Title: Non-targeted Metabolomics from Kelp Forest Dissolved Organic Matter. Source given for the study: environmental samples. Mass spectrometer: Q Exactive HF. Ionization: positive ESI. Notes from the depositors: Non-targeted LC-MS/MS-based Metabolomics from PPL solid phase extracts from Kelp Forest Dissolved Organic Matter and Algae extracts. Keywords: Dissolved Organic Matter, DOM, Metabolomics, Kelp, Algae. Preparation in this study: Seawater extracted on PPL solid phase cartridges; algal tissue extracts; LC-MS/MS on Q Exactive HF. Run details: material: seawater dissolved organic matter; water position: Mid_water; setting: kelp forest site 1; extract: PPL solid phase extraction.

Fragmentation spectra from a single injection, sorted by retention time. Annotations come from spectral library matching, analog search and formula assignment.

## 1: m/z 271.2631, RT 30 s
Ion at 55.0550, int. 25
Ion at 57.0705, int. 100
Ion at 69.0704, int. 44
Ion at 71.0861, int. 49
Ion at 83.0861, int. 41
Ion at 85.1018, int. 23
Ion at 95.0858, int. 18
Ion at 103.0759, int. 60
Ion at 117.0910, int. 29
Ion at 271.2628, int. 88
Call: Ion C17H35O2+, likely [M+H]+ of C17H34O2; structure open. Class: Fatty Acyls.
Annotated peaks: 55.0550: C4H7+; 57.0705: C4H9+; 69.0704: C5H9+; 71.0861: C5H11+; 83.0861: C6H11+; 85.1018: C6H13+; 95.0858: C7H11+; 103.0759: C5H11O2+; 117.0910: C6H13O2+; 271.2628: C17H35O2+ (precursor)
Structure candidates for C17H34O2 [M+H]+, most likely first: Methyl hexadecanoate, CCCCCCCCCCCCCCCC(=O)OC (19%); something else (81%)

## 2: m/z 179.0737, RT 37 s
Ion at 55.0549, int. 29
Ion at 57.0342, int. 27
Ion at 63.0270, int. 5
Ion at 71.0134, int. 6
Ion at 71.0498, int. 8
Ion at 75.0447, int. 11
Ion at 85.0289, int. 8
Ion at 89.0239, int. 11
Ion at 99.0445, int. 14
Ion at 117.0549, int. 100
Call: C7H14O3S, [M+H]+, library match (level 2). SMILES C[S+](C)CCC(O)CC(=O)[O-].
Annotated peaks: 55.0549: C4H7+; 57.0342: C3H5O+; 63.0270: C2H7S+; 71.0134: C3H3O2+; 71.0498: C4H7O+; 75.0447: C3H7O2+; 89.0239: C3H5O3+ (loss of C4H10S); 99.0445: C5H7O2+ (loss of C2H8OS); 117.0549: C5H9O3+ (loss of C2H6S)

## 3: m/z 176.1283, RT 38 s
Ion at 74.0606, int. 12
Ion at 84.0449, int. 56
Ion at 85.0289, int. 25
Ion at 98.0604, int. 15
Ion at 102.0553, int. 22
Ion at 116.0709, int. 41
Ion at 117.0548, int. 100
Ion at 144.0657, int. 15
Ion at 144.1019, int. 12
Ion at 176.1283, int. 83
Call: Ion formula C8H18NO3+; adduct and structure open.
Annotated peaks: 74.0606: C3H8NO+; 84.0449: C4H6NO+ (loss of C4H12O2); 85.0289: C4H5O2+ (loss of C4H13NO); 98.0604: C5H8NO+ (loss of C3H10O2); 102.0553: C4H8NO2+ (loss of C4H10O); 116.0709: C5H10NO2+ (loss of C3H8O); 117.0548: C5H9O3+ (loss of C3H9N); 144.1019: C7H14NO2+ (loss of CH4O); 176.1283: C8H18NO3+ (precursor)

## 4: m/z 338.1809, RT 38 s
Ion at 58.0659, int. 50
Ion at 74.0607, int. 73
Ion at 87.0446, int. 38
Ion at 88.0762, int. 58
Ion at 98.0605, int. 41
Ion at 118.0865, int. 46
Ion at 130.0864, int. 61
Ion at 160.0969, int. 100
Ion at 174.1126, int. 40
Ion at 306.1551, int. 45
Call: Ion C14H28NO8+, likely [M+H]+ of C14H27NO8; structure open. Class: Organooxygen compounds.
Annotated peaks: 58.0659: C3H8N+; 74.0607: C3H8NO+; 87.0446: C4H7O2+; 88.0762: C4H10NO+; 98.0605: C5H8NO+; 118.0865: C5H12NO2+; 130.0864: C6H12NO2+; 160.0969: C7H14NO3+; 174.1126: C8H16NO3+; 306.1551: C13H24NO7+ (loss of CH4O)

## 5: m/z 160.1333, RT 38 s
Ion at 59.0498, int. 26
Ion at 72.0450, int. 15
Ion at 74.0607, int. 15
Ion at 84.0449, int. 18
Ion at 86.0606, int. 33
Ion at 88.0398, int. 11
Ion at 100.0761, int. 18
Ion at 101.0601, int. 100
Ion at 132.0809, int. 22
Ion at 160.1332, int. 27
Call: Ion formula C8H18NO2+; adduct and structure open.
Annotated peaks: 59.0498: C3H7O+; 72.0450: C3H6NO+ (loss of C5H12O); 74.0607: C3H8NO+ (loss of C5H10O); 84.0449: C4H6NO+ (loss of C4H12O); 86.0606: C4H8NO+ (loss of C4H10O); 88.0398: C3H6NO2+ (loss of C5H12); 100.0761: C5H10NO+ (loss of C3H8O); 101.0601: C5H9O2+ (loss of C3H9N); 160.1332: C8H18NO2+ (precursor)

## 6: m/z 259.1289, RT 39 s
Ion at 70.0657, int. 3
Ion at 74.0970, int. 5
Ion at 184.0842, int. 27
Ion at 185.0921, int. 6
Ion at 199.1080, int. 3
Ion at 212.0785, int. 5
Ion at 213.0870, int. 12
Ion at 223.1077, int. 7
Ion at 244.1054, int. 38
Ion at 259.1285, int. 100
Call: Ion C11H19N2O5+, likely [M+H]+ of C11H18N2O5; structure open.
Annotated peaks: 70.0657: C4H8N+; 74.0970: C4H12N+; 184.0842: C8H12N2O3+•; 185.0921: C8H13N2O3+ (loss of C3H6O2); 199.1080: C9H15N2O3+ (loss of C2H4O2); 213.0870: C9H13N2O4+ (loss of C2H6O); 223.1077: C11H15N2O3+ (loss of 2 H2O); 244.1054: C10H16N2O5+•; 259.1285: C11H19N2O5+ (precursor)
Structure candidates for C11H18N2O5 [M+H]+, most likely first: aplysiapalythine C, CN=C1CC(O)(CO)CC(NCC(=O)O)=C1OC (29%); COC1=C(NC=C(O)CO)CC(O)(CO)CC1=N (in silico) (6%); something else (65%)

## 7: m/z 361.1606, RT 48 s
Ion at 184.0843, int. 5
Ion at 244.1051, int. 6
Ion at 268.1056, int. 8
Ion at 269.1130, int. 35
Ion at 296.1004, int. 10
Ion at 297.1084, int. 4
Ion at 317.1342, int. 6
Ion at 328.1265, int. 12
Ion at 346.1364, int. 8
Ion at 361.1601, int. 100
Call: Ion C15H25N2O8+, likely [M+H]+ of C15H24N2O8; structure open. Class: Carboxylic acids and derivatives.
Annotated peaks: 184.0843: C8H12N2O3+•; 244.1051: C10H16N2O5+•; 268.1056: C12H16N2O5+•; 269.1130: C12H17N2O5+ (loss of C3H8O3); 296.1004: C13H16N2O6+•; 297.1084: C13H17N2O6+ (loss of C2H8O2); 317.1342: C13H21N2O7+ (loss of C2H4O); 328.1265: C14H20N2O7+•; 361.1601: C15H25N2O8+ (precursor)

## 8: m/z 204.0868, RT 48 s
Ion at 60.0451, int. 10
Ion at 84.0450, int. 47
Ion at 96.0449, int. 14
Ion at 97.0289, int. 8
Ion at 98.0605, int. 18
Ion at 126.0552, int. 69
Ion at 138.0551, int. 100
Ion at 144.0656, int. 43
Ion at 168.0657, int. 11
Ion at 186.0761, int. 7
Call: [M+H-H2O]+, C8H15NO6, CC(=O)NC1C(O)OC(CO)C(O)C1O, N-acetylglucosamine [level 2] Could also be N-Acetyl-D-Mannosamine (CC(O)=NC(C=O)C(O)C(O)C(O)CO). Class: Organic oxygen compounds / Organooxygen compounds.
Annotated peaks: 60.0451: C2H6NO+; 84.0450: C4H6NO+; 96.0449: C5H6NO+; 97.0289: C5H5O2+; 98.0605: C5H8NO+; 126.0552: C6H8NO2+ (loss of C2H6O3); 138.0551: C7H8NO2+ (loss of CH6O3); 144.0656: C6H10NO3+ (loss of C2H4O2); 168.0657: C8H10NO3+ (loss of 2 H2O); 186.0761: C8H12NO4+ (loss of H2O)

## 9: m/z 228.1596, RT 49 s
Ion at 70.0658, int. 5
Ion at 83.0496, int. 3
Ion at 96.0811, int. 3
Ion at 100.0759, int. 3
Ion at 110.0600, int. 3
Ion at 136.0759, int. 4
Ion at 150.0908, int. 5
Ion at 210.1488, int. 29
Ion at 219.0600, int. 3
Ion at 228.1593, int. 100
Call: Ion formula C12H22NO3+; adduct and structure open.
Annotated peaks: 70.0658: C4H8N+; 83.0496: C5H7O+; 96.0811: C6H10N+; 100.0759: C5H10NO+; 110.0600: C6H8NO+; 150.0908: C9H12NO+ (loss of C3H10O2); 210.1488: C12H20NO2+ (loss of H2O); 228.1593: C12H22NO3+ (precursor)

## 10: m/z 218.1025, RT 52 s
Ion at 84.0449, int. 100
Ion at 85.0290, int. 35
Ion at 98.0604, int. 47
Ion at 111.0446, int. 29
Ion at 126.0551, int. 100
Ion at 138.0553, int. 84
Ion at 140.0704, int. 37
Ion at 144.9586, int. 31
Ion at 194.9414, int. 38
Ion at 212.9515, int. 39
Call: Ion formula C9H16NO5+; adduct and structure open.
Annotated peaks: 84.0449: C4H6NO+; 85.0290: C4H5O2+; 98.0604: C5H8NO+; 111.0446: C6H7O2+; 126.0551: C6H8NO2+ (loss of C3H8O3); 138.0553: C7H8NO2+ (loss of C2H8O3); 140.0704: C7H10NO2+ (loss of C2H6O3)
Structure candidates, most likely first: COC1C(O)C(CO)OC(O)C1NC(C)=O as [M+H-H2O]+ (7%); COCC1OC(O)C(NC(C)=O)C(O)C1O as [M+H-H2O]+ (5%); COC1C(CO)OC(O)C(NC(C)=O)C1O as [M+H-H2O]+ (4%); COC1C2COC(O2)C(NC(C)=O)C1O as [M+H]+ (3%); something else (81%)

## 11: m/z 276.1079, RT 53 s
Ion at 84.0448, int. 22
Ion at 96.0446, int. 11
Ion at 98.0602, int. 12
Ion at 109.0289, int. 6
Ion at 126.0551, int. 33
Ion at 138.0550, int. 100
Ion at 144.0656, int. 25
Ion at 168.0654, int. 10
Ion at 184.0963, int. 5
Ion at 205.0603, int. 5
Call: Ion formula C11H18NO7+; adduct and structure open. Class: Organooxygen compounds.
Annotated peaks: 84.0448: C4H6NO+; 96.0446: C5H6NO+; 98.0602: C5H8NO+; 109.0289: C6H5O2+; 126.0551: C6H8NO2+; 138.0550: C7H8NO2+; 144.0656: C6H10NO3+; 168.0654: C8H10NO3+; 184.0963: C9H14NO3+ (loss of C2H4O4)

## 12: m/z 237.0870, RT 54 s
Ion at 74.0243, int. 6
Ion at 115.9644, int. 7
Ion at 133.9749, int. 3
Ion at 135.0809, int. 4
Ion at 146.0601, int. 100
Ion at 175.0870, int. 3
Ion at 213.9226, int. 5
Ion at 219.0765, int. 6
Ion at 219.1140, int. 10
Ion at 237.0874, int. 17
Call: Ion formula C11H13N2O4+; adduct and structure open.
Annotated peaks: 74.0243: C2H4NO2+; 135.0809: C9H11O+; 146.0601: C9H8NO+ (loss of C2H5NO3); 219.0765: C11H11N2O3+ (loss of H2O); 237.0874: C11H13N2O4+ (precursor)
Structure candidates for C11H12N2O4 [M+H]+, most likely first: 3-(3-hydroxy-2-oxo-2,3-dihydro-1H-indol-3-yl)-alanine, NC(CC1(O)C(=O)Nc2ccccc21)C(=O)O (34%); O=C(O)C(Cc1c[nH]c2ccc(O)cc12)NO (6%); Formylkynurenine, NC(CC(=O)c1ccccc1NC=O)C(=O)O (4%); something else (56%)

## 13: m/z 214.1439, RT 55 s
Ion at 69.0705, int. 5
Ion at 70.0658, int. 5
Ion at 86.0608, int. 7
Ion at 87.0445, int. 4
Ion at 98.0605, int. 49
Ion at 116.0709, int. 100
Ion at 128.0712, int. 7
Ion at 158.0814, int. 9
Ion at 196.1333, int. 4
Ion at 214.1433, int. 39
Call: Ion formula C11H20NO3+; adduct and structure open.
Annotated peaks: 69.0705: C5H9+; 70.0658: C4H8N+; 86.0608: C4H8NO+; 87.0445: C4H7O2+; 98.0605: C5H8NO+; 116.0709: C5H10NO2+ (loss of C6H10O); 128.0712: C6H10NO2+ (loss of C5H10O); 158.0814: C7H12NO3+ (loss of C4H8); 196.1333: C11H18NO2+ (loss of H2O); 214.1433: C11H20NO3+ (precursor)

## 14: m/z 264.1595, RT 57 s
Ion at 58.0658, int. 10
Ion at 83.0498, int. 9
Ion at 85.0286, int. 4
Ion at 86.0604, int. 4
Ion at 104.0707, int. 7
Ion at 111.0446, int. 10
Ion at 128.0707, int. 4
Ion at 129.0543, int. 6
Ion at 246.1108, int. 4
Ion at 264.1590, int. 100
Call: Ion formula C15H22NO3+; adduct and structure open.
Annotated peaks: 58.0658: C3H8N+; 83.0498: C5H7O+; 85.0286: C4H5O2+; 86.0604: C4H8NO+; 104.0707: C4H10NO2+; 111.0446: C6H7O2+; 128.0707: C6H10NO2+; 129.0543: C6H9O3+; 264.1590: C15H22NO3+ (precursor)

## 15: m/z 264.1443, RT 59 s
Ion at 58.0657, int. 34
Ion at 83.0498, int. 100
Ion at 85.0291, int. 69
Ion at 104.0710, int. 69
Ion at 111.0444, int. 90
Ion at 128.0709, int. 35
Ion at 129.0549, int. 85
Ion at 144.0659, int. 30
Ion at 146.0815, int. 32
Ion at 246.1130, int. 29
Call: Ion formula C11H22NO6+; adduct and structure open.
Annotated peaks: 58.0657: C3H8N+; 83.0498: C5H7O+; 85.0291: C4H5O2+; 104.0710: C4H10NO2+; 111.0444: C6H7O2+; 128.0709: C6H10NO2+; 129.0549: C6H9O3+; 144.0659: C6H10NO3+; 146.0815: C6H12NO3+

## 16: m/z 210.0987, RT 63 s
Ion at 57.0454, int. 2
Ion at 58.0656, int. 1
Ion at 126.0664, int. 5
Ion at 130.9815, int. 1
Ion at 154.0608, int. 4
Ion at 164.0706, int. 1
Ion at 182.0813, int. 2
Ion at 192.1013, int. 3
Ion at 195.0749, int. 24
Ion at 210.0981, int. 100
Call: Ion C8H12N5O2+, likely [M+H]+ of C8H11N5O2; structure open. Class: Imidazopyrimidines.
Annotated peaks: 57.0454: C2H5N2+; 58.0656: C3H8N+; 126.0664: C5H8N3O+ (loss of C3H4N2O); 154.0608: C6H8N3O2+ (loss of C2H4N2); 195.0749: C7H9N5O2+•; 210.0981: C8H12N5O2+ (precursor)
Structure candidates for C8H11N5O2 [M+H]+, most likely first: 8-hydroxy-6-imino-1,3,9-trimethylpurin-2-one, Cn1c(=N)c2nc(O)n(C)c2n(C)c1=O (8%); 2-amino-6-methoxy-7,9-dimethylpurin-8-one, COc1nc(N)nc2c1n(C)c(=O)n2C (6%); 8-Aminocaffeine, Cn1c(=O)c2c(nc(N)n2C)n(C)c1=O (4%); Cn1c(=O)c2c(nc(O)n2C)n(C)c1=N (in silico) (3%); something else (79%)

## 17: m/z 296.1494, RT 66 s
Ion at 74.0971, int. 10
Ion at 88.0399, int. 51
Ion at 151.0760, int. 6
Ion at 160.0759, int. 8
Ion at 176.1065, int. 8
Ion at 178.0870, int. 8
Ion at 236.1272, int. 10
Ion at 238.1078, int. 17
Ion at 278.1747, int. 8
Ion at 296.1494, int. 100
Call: Ion formula C15H22NO5+; adduct and structure open.
Annotated peaks: 74.0971: C4H12N+; 88.0399: C3H6NO2+; 151.0760: C9H11O2+; 160.0759: C10H10NO+; 176.1065: C11H14NO+; 178.0870: C10H12NO2+; 238.1078: C12H16NO4+ (loss of C3H6O); 296.1494: C15H22NO5+ (precursor)

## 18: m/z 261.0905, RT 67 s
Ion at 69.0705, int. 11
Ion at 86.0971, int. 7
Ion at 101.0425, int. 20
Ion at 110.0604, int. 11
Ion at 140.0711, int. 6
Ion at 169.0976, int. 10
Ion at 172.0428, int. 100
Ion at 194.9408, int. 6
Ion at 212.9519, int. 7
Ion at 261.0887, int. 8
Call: Ion formula C10H17N2O4S+; adduct and structure open.
Annotated peaks: 69.0705: C5H9+; 86.0971: C5H12N+; 101.0425: C5H9S+; 110.0604: C6H8NO+; 140.0711: C7H10NO2+; 169.0976: C8H13N2O2+ (loss of C2H4O2S); 172.0428: C7H10NO2S+ (loss of C3H7NO2); 261.0887: C10H17N2O4S+ (precursor)

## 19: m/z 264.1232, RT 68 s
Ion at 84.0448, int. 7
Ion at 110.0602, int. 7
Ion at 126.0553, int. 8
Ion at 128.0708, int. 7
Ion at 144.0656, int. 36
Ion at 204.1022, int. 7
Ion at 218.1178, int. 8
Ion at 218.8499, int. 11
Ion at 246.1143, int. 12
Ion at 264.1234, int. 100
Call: Ion formula C14H18NO4+; adduct and structure open.
Annotated peaks: 84.0448: C4H6NO+; 110.0602: C6H8NO+; 126.0553: C6H8NO2+; 128.0708: C6H10NO2+; 144.0656: C6H10NO3+; 204.1022: C12H14NO2+ (loss of C2H4O2); 218.1178: C13H16NO2+ (loss of CH2O2); 264.1234: C14H18NO4+ (precursor)

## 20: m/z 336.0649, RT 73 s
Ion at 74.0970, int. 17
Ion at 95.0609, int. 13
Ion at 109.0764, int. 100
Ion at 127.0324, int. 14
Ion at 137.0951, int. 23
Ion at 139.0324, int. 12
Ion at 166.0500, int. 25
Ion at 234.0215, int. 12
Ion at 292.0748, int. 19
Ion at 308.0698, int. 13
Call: Best ion formula, uncertain: C14H14N3O5S+.
Annotated peaks: 95.0609: C5H7N2+; 109.0764: C6H9N2+; 127.0324: C5H7N2S+; 139.0324: C6H7N2S+; 166.0500: C8H8NO3+; 234.0215: C11H8NO3S+; 292.0748: C13H14N3O3S+ (loss of CO2); 308.0698: C13H14N3O4S+ (loss of CO)

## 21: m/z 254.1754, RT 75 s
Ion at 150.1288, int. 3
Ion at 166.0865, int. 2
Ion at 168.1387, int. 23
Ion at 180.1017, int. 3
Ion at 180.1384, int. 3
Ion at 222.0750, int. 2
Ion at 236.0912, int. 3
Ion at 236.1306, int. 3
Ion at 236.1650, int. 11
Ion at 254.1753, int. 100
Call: Ion formula C14H24NO3+; adduct and structure open.
Annotated peaks: 150.1288: C10H16N+; 166.0865: C9H12NO2+ (loss of C5H12O); 168.1387: C10H18NO+ (loss of C4H6O2); 180.1017: C10H14NO2+ (loss of C4H10O); 180.1384: C11H18NO+ (loss of C3H6O2); 236.1650: C14H22NO2+ (loss of H2O); 254.1753: C14H24NO3+ (precursor)

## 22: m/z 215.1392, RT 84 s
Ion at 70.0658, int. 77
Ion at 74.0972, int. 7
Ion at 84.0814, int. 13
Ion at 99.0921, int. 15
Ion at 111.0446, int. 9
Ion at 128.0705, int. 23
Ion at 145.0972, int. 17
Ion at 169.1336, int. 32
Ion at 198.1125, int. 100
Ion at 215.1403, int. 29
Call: Ion C10H19N2O3+, likely [M+H]+ of C10H18N2O3; structure open.
Annotated peaks: 70.0658: C4H8N+; 74.0972: C4H12N+; 84.0814: C5H10N+; 99.0921: C5H11N2+; 111.0446: C6H7O2+; 128.0705: C6H10NO2+ (loss of C4H9NO); 145.0972: C6H13N2O2+ (loss of C4H6O); 169.1336: C9H17N2O+ (loss of CH2O2); 198.1125: C10H16NO3+ (loss of NH3); 215.1403: C10H19N2O3+ (precursor)

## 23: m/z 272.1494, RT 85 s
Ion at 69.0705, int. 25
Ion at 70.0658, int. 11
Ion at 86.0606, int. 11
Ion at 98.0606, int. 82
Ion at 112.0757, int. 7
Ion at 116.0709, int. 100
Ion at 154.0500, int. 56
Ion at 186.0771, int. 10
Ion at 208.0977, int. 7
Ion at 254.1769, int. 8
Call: Best ion formula, uncertain: C13H22NO5+.
Annotated peaks: 69.0705: C5H9+; 70.0658: C4H8N+; 86.0606: C4H8NO+; 98.0606: C5H8NO+; 112.0757: C6H10NO+; 116.0709: C5H10NO2+; 154.0500: C7H8NO3+; 186.0771: C8H12NO4+ (loss of C5H10O); 208.0977: C11H14NO3+ (loss of C2H8O2)

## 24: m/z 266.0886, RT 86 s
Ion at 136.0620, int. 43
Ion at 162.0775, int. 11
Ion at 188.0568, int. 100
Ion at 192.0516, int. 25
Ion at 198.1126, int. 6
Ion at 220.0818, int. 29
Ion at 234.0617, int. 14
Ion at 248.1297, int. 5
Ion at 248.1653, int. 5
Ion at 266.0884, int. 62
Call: Ion C10H12N5O4+, likely [M+H]+ of C10H11N5O4; structure open.
Annotated peaks: 136.0620: C5H6N5+; 162.0775: C7H8N5+; 188.0568: C8H6N5O+ (loss of C2H6O3); 192.0516: C7H6N5O2+ (loss of C3H6O2); 234.0617: C9H8N5O3+ (loss of CH4O); 266.0884: C10H12N5O4+ (precursor)
Structure candidates for C10H11N5O4 [M+H]+, most likely first: COC(=O)CC(Nc1ncnc2nc[nH]c12)C(=O)O (in silico) (10%); 2-(7H-purin-6-ylamino)pentanedioic acid, O=C(O)CCC(Nc1ncnc2nc[nH]c12)C(=O)O (4%); something else (86%)

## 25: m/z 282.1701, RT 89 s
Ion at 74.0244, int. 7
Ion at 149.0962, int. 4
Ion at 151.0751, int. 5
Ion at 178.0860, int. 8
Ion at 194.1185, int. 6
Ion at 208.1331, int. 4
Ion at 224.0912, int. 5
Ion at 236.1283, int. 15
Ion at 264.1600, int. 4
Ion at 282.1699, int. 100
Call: Ion formula C15H24NO4+; adduct and structure open.
Annotated peaks: 74.0244: C2H4NO2+; 149.0962: C10H13O+; 151.0751: C9H11O2+; 178.0860: C10H12NO2+; 194.1185: C11H16NO2+ (loss of C4H8O2); 208.1331: C12H18NO2+ (loss of C3H6O2); 224.0912: C11H14NO4+ (loss of C4H10); 236.1283: C13H18NO3+ (loss of C2H6O); 264.1600: C15H22NO3+ (loss of H2O); 282.1699: C15H24NO4+ (precursor)

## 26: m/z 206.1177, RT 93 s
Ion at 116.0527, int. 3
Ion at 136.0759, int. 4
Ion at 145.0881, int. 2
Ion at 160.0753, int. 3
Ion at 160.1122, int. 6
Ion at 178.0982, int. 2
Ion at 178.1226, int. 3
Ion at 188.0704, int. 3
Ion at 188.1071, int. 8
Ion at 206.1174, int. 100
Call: Ion formula C12H16NO2+; adduct and structure open.
Annotated peaks: 136.0759: C8H10NO+ (loss of C4H6O); 145.0881: C10H11N+•; 160.0753: C10H10NO+ (loss of C2H6O); 160.1122: C11H14N+ (loss of CH2O2); 178.1226: C11H16NO+ (loss of CO); 188.1071: C12H14NO+ (loss of H2O); 206.1174: C12H16NO2+ (precursor)

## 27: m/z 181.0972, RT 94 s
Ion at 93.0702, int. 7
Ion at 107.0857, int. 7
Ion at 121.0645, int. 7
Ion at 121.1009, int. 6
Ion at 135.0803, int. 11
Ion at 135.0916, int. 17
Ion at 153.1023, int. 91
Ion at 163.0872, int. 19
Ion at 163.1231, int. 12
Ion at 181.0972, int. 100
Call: Ion formula C9H13N2O2+; adduct and structure open.
Annotated peaks: 93.0702: C7H9+ (loss of C2H4N2O2); 107.0857: C8H11+ (loss of CH2N2O2); 121.0645: C8H9O+ (loss of CH4N2O); 135.0916: C8H11N2+ (loss of CH2O2); 153.1023: C8H13N2O+ (loss of CO); 163.0872: C9H11N2O+ (loss of H2O); 181.0972: C9H13N2O2+ (precursor)

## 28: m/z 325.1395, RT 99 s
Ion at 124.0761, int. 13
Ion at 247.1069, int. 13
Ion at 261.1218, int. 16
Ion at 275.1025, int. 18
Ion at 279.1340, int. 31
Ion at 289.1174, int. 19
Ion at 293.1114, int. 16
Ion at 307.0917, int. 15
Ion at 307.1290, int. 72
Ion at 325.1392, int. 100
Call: Ion C15H21N2O6+, likely [M+H]+ of C15H20N2O6; structure open.
Annotated peaks: 124.0761: C7H10NO+; 275.1025: C14H15N2O4+ (loss of CH6O2); 279.1340: C14H19N2O4+ (loss of CH2O2); 307.1290: C15H19N2O5+ (loss of H2O); 325.1392: C15H21N2O6+ (precursor)

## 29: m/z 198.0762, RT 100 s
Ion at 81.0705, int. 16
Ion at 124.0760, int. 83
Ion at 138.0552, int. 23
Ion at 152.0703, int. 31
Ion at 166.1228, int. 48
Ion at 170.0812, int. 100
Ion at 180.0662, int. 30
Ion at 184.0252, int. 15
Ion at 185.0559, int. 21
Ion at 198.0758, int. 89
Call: Ion formula C9H12NO4+; adduct and structure open.
Annotated peaks: 81.0705: C6H9+; 124.0760: C7H10NO+ (loss of C2H2O3); 138.0552: C7H8NO2+ (loss of C2H4O2); 152.0703: C8H10NO2+ (loss of CH2O2); 170.0812: C8H12NO3+ (loss of CO); 180.0662: C9H10NO3+ (loss of H2O); 198.0758: C9H12NO4+ (precursor)

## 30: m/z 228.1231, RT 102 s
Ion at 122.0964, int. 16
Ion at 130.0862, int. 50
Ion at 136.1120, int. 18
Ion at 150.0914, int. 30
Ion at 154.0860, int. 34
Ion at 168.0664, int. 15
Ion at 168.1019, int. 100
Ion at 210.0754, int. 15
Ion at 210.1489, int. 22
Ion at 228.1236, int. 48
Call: Ion formula C11H18NO4+; adduct and structure open.
Annotated peaks: 122.0964: C8H12N+; 130.0862: C6H12NO2+ (loss of C5H6O2); 136.1120: C9H14N+ (loss of C2H4O4); 150.0914: C9H12NO+ (loss of C2H6O3); 154.0860: C8H12NO2+ (loss of C3H6O2); 168.0664: C8H10NO3+ (loss of C3H8O); 168.1019: C9H14NO2+ (loss of C2H4O2); 228.1236: C11H18NO4+ (precursor)

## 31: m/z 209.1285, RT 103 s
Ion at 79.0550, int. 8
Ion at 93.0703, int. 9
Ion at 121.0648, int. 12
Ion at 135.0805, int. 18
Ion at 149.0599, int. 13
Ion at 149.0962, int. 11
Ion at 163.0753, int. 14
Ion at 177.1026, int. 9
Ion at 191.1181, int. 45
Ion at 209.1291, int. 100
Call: Ion formula C11H17N2O2+; adduct and structure open.
Annotated peaks: 79.0550: C6H7+; 93.0703: C7H9+; 121.0648: C8H9O+ (loss of C3H8N2O); 135.0805: C9H11O+ (loss of C2H6N2O); 149.0599: C9H9O2+ (loss of C2H8N2); 149.0962: C10H13O+ (loss of CH4N2O); 163.0753: C10H11O2+ (loss of CH6N2); 177.1026: C10H13N2O+ (loss of CH4O); 191.1181: C11H15N2O+ (loss of H2O); 209.1291: C11H17N2O2+ (precursor)

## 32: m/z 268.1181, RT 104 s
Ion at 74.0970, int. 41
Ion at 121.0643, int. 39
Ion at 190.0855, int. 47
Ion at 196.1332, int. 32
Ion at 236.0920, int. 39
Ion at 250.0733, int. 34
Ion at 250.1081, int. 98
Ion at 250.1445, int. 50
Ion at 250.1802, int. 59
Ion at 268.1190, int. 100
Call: Ion formula C13H18NO5+; adduct and structure open.
Annotated peaks: 74.0970: C4H12N+; 121.0643: C8H9O+; 196.1332: C11H18NO2+ (loss of C2O3); 236.0920: C12H14NO4+ (loss of CH4O); 250.1081: C13H16NO4+ (loss of H2O); 268.1190: C13H18NO5+ (precursor)

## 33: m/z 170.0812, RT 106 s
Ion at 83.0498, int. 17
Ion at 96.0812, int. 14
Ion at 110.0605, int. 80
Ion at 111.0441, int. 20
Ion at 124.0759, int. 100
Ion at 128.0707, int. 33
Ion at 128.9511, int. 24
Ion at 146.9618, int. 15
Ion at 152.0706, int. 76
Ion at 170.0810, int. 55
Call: Ion formula C8H12NO3+; adduct and structure open.
Annotated peaks: 83.0498: C5H7O+ (loss of C3H5NO2); 96.0812: C6H10N+ (loss of C2H2O3); 110.0605: C6H8NO+ (loss of C2H4O2); 111.0441: C6H7O2+ (loss of C2H5NO); 124.0759: C7H10NO+ (loss of CH2O2); 128.0707: C6H10NO2+ (loss of C2H2O); 152.0706: C8H10NO2+ (loss of H2O); 170.0810: C8H12NO3+ (precursor)

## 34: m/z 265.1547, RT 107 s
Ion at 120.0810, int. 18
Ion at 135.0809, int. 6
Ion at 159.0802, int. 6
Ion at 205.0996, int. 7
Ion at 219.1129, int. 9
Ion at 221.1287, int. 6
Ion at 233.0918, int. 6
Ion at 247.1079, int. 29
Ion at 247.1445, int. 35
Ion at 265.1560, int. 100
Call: Ion formula C14H21N2O3+; adduct and structure open.
Annotated peaks: 120.0810: C8H10N+; 135.0809: C9H11O+; 159.0802: C11H11O+; 219.1129: C12H15N2O2+ (loss of C2H6O); 221.1287: C12H17N2O2+ (loss of C2H4O); 247.1445: C14H19N2O2+ (loss of H2O); 265.1560: C14H21N2O3+ (precursor)
Structure candidates for C14H20N2O3 [M+H]+, most likely first: CC(C)C(NC(=O)CNCc1ccccc1)C(=O)O (15%); something else (85%)

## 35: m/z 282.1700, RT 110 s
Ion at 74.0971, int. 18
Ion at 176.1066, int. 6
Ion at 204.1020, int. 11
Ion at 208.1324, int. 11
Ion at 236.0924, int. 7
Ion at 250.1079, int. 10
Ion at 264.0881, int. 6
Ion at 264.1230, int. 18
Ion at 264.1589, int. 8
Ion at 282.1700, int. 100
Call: Ion formula C15H24NO4+; adduct and structure open.
Annotated peaks: 74.0971: C4H12N+; 176.1066: C11H14NO+; 204.1020: C12H14NO2+ (loss of C3H10O2); 282.1700: C15H24NO4+ (precursor)

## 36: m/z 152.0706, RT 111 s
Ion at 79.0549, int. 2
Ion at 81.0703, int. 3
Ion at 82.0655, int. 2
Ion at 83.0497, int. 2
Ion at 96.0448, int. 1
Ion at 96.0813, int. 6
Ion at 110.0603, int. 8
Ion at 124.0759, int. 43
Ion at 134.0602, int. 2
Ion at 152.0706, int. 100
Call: Ion formula C8H10NO2+; adduct and structure open.
Annotated peaks: 79.0549: C6H7+ (loss of C2H3NO2); 81.0703: C6H9+ (loss of C2HNO2); 82.0655: C5H8N+ (loss of C3H2O2); 83.0497: C5H7O+ (loss of C3H3NO); 96.0813: C6H10N+ (loss of C2O2); 110.0603: C6H8NO+ (loss of C2H2O); 124.0759: C7H10NO+ (loss of CO); 134.0602: C8H8NO+ (loss of H2O); 152.0706: C8H10NO2+ (precursor)

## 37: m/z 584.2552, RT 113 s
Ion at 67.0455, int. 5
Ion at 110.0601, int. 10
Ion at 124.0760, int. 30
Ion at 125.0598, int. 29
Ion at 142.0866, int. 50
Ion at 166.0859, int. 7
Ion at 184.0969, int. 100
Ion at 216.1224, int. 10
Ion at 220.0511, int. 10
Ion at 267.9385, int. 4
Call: Ion formula C24H42NO15+; adduct and structure open. Class: Organooxygen compounds.
Annotated peaks: 110.0601: C6H8NO+; 124.0760: C7H10NO+; 125.0598: C7H9O2+; 142.0866: C7H12NO2+; 166.0859: C9H12NO2+; 184.0969: C9H14NO3+

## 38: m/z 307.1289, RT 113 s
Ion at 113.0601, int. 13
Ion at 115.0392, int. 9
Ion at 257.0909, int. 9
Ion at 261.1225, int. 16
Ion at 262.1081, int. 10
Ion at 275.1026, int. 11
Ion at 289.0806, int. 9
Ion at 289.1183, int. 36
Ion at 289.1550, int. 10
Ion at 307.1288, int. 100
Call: Ion formula C15H19N2O5+; adduct and structure open.
Annotated peaks: 113.0601: C6H9O2+; 115.0392: C5H7O3+; 262.1081: C14H16NO4+ (loss of CH3NO); 275.1026: C14H15N2O4+ (loss of CH4O); 289.1183: C15H17N2O4+ (loss of H2O); 307.1288: C15H19N2O5+ (precursor)
